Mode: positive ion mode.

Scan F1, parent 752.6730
strong (>30%): 752.6760 [C46H90NO6+ precursor] 495.4397 [C31H59O4+]
medium (5-30%): 479.4095 [C30H55O4+] 535.4717 [C34H63O4+] 453.3947 [C28H53O4+]
weak (<5%): 507.4417 [C32H59O4+] 591.5330 [C38H71O4+] 465.3941 [C29H53O4+] 467.4052 439.3784 [C27H51O4+]
-> triacylglycerol; TG 43:1; C46H86O6; [M+NH4]+. Elutes at 580 s.

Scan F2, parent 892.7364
strong (>30%): 892.7446 [C57H98NO6+ precursor]
medium (5-30%): 619.5294 [C39H71O5+] 593.5139 [C37H69O5+] 597.4878 [C39H65O4+] 875.7142 [C57H95O6+ (loss of NH3)] 577.5193 [C37H69O4+] 571.4710 [C37H63O4+] 595.4722 [C39H63O4+] 599.5038 [C39H67O4+]
weak (<5%): 573.4879 [C37H65O4+]
-> triacylglycerol; TG 54:8; C57H94O6; [M+NH4]+. Elutes at 581 s.

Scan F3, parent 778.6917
strong (>30%): 778.6924 [C48H92NO6+ precursor] 521.4571 [C33H61O4+]
medium (5-30%): 561.4869 [C36H65O4+] 479.4106 [C30H55O4+] 481.4251 [C30H57O4+] 743.6216 505.4255 [C32H57O4+] 519.4418 [C33H59O4+]
weak (<5%): 495.4427 [C31H59O4+] 522.5284 [C34H68NO2+]
-> [M+NH4]+ of TG 45:2, C48H88O6 (rule-based lipid annotation). Elutes at 583 s.

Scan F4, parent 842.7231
strong (>30%): 842.7207 [C53H96NO6+ precursor] 597.4875 [C39H65O4+] 545.4561 [C35H61O4+] 547.4720 [C35H63O4+] 825.6964 [C53H93O6+ (loss of NH3)]
medium (5-30%): 599.5034 [C39H67O4+] 601.5199 [C39H69O4+] 807.6861 [C53H91O5+ (loss of H2O + NH3)] 543.4412 [C35H59O4+] 625.5193 [C41H69O4+]
-> [M+NH4]+ of TG 50:5, C53H92O6 (rule-based lipid annotation). Only the total of carbons and double bonds is known. Elutes at 583 s.

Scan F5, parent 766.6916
strong (>30%): 521.4545 [C33H61O4+] 467.4078 [C29H55O4+] 549.4852 493.4239 [C31H57O4+] 577.5174 [C37H69O4+] 766.6892 [C47H92NO6+ precursor]
medium (5-30%): 495.4408 [C31H59O4+] 749.6656 [C47H89O6+ (loss of NH3)] 265.2530 [C18H33O+]
weak (<5%): 183.1744 [C12H23O+]
-> Level 3: TG 44:1 | C47H88O6 | [M+NH4]+. Elutes at 585 s.

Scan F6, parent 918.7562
strong (>30%): 918.7557 [C59H100NO6+ precursor]
medium (5-30%): 573.4879 [C37H65O4+] 597.4880 [C39H65O4+] 901.7291 [C59H97O6+ (loss of NH3)] 621.4888 [C41H65O4+] 647.5031 [C43H67O4+] 623.5026 [C41H67O4+] 619.5294 [C39H71O5+]
weak (<5%): 603.5312 601.5181 [C39H69O4+]
-> Level 3: TG 56:9 | C59H96O6 | [M+NH4]+. Elutes at 589 s.

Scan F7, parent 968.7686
strong (>30%): 968.7686 [C63H102NO6+ precursor]
medium (5-30%): 647.5021 [C43H67O4+] 623.5021 [C41H67O4+]
weak (<5%): 951.7433 [C63H99O6+ (loss of NH3)] 671.5041 [C45H67O4+] 337.2722 649.5166 [C43H69O4+] 269.2261 [C20H29+] 203.1794 [C15H23+] 361.2772
-> [M+NH4]+ of TG 60:12, C63H98O6 (rule-based lipid annotation). Elutes at 591 s.

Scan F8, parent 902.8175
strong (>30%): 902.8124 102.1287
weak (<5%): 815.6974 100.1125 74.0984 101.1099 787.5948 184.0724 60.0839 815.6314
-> The ion is C57H108NO6+. Estimated probability 0.94. Elutes at 594 s.

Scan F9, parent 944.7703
strong (>30%): 944.7659 [C61H102NO6+ precursor] 623.5013 [C41H67O4+]
medium (5-30%): 599.5024 [C39H67O4+] 927.7424 [C61H99O6+ (loss of NH3)] 647.5021 [C43H67O4+] 337.2737 [C21H37O3+] 625.5176 [C41H69O4+]
weak (<5%): 287.2373 [C20H31O+] 649.5171 [C43H69O4+] 269.2265 [C20H29+]
-> Level 3: TG 58:10 | C61H98O6 | [M+NH4]+. Elutes at 595 s.

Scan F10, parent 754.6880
strong (>30%): 754.6942 [C46H92NO6+ precursor]
medium (5-30%): 481.4240 [C30H57O4+] 537.4885 [C34H65O4+] 467.4128 [C29H55O4+] 495.4413 [C31H59O4+] 565.5228 [C36H69O4+] 509.4614 551.5059 [C35H67O4+]
weak (<5%): 453.3916 88.1137
-> The ion is C46H92NO6+. Estimated probability 1.00. Elutes at 595 s.

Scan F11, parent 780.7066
strong (>30%): 780.7075 [C48H94NO6+ precursor] 563.5035 [C36H67O4+] 481.4260 [C30H57O4+]
medium (5-30%): 521.4568 [C33H61O4+] 507.4416 [C32H59O4+] 495.4403 [C31H59O4+] 577.5184 [C37H69O4+] 591.5341 [C38H71O4+] 535.4707 [C34H63O4+]
weak (<5%): 493.4256 [C31H57O4+]
-> triacylglycerol; TG 45:1; C48H90O6; [M+NH4]+. Elutes at 595 s.

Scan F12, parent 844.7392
strong (>30%): 547.4700 [C35H63O4+] 599.5009 [C39H67O4+] 844.7361 [C53H98NO6+ precursor] 827.7100 [C53H95O6+ (loss of NH3)] 549.4867 [C35H65O4+] 545.4549 [C35H61O4+]
medium (5-30%): 601.5163 571.4720 [C37H63O4+] 573.4874 [C37H65O4+] 809.7015 [C53H93O5+ (loss of H2O + NH3)]
-> Lipid: TG 50:4 (C53H94O6, [M+NH4]+). Elutes at 595 s.

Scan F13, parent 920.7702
strong (>30%): 920.7688 [C59H102NO6+ precursor] 599.5027 [C39H67O4+] 903.7448 [C59H99O6+ (loss of NH3)] 623.5043 [C41H67O4+]
medium (5-30%): 601.5190 [C39H69O4+] 625.5202 [C41H69O4+] 621.4888 [C41H65O4+] 337.2751 [C21H37O3+] 575.5042 [C37H67O4+] 287.2379 [C20H31O+]
-> Lipid: TG 56:8 (C59H98O6, [M+NH4]+). Elutes at 598 s.

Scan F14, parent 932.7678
strong (>30%): 932.7714 [C60H102NO6+ precursor]
medium (5-30%): 611.5019 [C40H67O4+] 625.5184 [C41H69O4+] 915.7458 [C60H99O6+ (loss of NH3)]
weak (<5%): 587.5043 [C38H67O4+] 339.2911 [C21H39O3+] 633.4860 [C42H65O4+] 914.8373 850.6955 [C54H92NO6+ (loss of C6H10)] 647.5049 [C43H67O4+]
-> Lipid: TG 57:9 (C60H98O6, [M+NH4]+). Elutes at 599 s.

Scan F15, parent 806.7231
strong (>30%): 806.7228 [C50H96NO6+ precursor]
medium (5-30%): 549.4868 [C35H65O4+] 589.5168 [C38H69O4+] 507.4389 [C32H59O4+] 561.4855 [C36H65O4+] 519.4413 [C33H59O4+] 509.4557 [C32H61O4+] 184.0723 577.5211 [C37H69O4+] 533.4586 [C34H61O4+]
-> triacylglycerol; TG 47:2; C50H92O6; [M+NH4]+. Elutes at 600 s.

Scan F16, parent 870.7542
strong (>30%): 870.7516 [C55H100NO6+ precursor] 575.5016 [C37H67O4+] 597.4861 [C39H65O4+] 573.4863 [C37H65O4+] 853.7266 [C55H97O6+ (loss of NH3)]
medium (5-30%): 571.4731 [C37H63O4+] 261.2214 [C18H29O+] 599.5018 [C39H67O4+] 835.7159 [C55H95O5+ (loss of H2O + NH3)] 577.5189 [C37H69O4+]
-> [M+NH4]+ of TG 52:5, C55H96O6 (rule-based lipid annotation). Elutes at 601 s.

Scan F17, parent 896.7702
strong (>30%): 896.7685 [C57H102NO6+ precursor] 879.7424 [C57H99O6+ (loss of NH3)] 599.5012 [C39H67O4+] 597.4866 [C39H65O4+] 601.5165 [C39H69O4+]
medium (5-30%): 861.7336 [C57H97O5+ (loss of H2O + NH3)] 261.2216 [C18H29O+] 263.2373 [C18H31O+]
weak (<5%): 337.2743 [C21H37O3+] 339.2900 [C21H39O3+]
-> Lipid: TG 54:6 (C57H98O6, [M+NH4]+). Elutes at 601 s.

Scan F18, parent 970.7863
strong (>30%): 970.7842 [C63H104NO6+ precursor]
medium (5-30%): 625.5197 [C41H69O4+] 649.5200 [C43H69O4+] 953.7623 [C63H101O6+ (loss of NH3)] 671.5056 [C45H67O4+] 339.2902 [C21H39O3+]
weak (<5%): 269.2278 [C20H29+] 203.1798 [C15H23+] 311.2375 [C22H31O+] 287.2379
-> [M+NH4]+ of TG 60:11, C63H100O6 (rule-based lipid annotation). Elutes at 602 s.

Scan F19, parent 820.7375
strong (>30%): 521.4540 603.5314 523.4692 547.4691 575.5005 820.7354 [C51H98NO6+ precursor] 519.4394 [C33H59O4+]
medium (5-30%): 803.7112 [C51H95O6+ (loss of NH3)] 549.4897 [C35H65O4+] 263.2369 [C18H31O+]
-> triacylglycerol; TG 48:2; C51H94O6; [M+NH4]+. Elutes at 605 s.

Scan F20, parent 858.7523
strong (>30%): 858.7534 [C54H100NO6+ precursor] 601.5189 [C39H69O4+]
medium (5-30%): 559.4717 [C36H63O4+] 561.4875 [C36H65O4+] 563.5041 [C36H67O4+] 841.7292 [C54H97O6+ (loss of NH3)]
weak (<5%): 840.8180 585.4893 [C38H65O4+] 599.5040 [C39H67O4+] 577.5189 [C37H69O4+]
-> triacylglycerol; TG 51:4; C54H96O6; [M+NH4]+. Elutes at 606 s.

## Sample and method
Organism: Homo sapiens
Sample: method: positive mode; material: postmortem serum; clinical group: Sudden Infant Death Syndrome
Data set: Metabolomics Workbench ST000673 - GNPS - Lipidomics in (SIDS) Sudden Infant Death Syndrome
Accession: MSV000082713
